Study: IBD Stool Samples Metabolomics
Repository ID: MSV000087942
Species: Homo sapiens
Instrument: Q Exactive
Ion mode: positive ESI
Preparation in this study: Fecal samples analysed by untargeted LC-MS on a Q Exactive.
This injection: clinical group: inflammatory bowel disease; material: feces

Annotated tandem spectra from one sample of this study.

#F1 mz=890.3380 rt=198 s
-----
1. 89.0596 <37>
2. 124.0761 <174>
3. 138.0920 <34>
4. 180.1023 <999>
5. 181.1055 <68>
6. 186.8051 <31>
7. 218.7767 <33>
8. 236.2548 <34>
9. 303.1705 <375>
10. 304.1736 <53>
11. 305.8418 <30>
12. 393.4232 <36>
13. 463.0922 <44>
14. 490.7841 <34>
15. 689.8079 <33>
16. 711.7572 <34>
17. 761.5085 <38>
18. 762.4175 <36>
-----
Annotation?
Unknown.

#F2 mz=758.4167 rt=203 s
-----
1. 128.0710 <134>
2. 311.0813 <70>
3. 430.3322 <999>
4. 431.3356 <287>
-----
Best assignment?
Not annotated.

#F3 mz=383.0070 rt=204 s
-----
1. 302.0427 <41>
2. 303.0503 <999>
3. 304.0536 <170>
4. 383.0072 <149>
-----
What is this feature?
Likely formula C15H10O10S ([M+H]+, ion C15H11O10S+). Class: Flavonoids.
Possible structures for C15H10O10S [M+H]+ (probability): Quercetin 3-O-sulfate, O=c1c(OS(=O)(=O)O)c(-c2ccc(O)c(O)c2)oc2cc(O)cc(O)c12, p=43% | O=c1c(O)c(-c2ccc(OS(=O)(=O)O)c(O)c2)oc2cc(O)cc(O)c12, p=12% | quercetin 3'-sulfate, O=c1c(O)c(-c2ccc(O)c(OS(=O)(=O)O)c2)oc2cc(O)cc(O)c12, p=6% | Quercetin 7-O-sulfate, O=c1c(O)c(-c2ccc(O)c(O)c2)oc2cc(OS(=O)(=O)O)cc(O)c12, p=3% | something else, p=36%
Fragment ions: 303.0503 = C15H11O7+ loss of SO3 | 383.0072 = C15H11O10S+ precursor
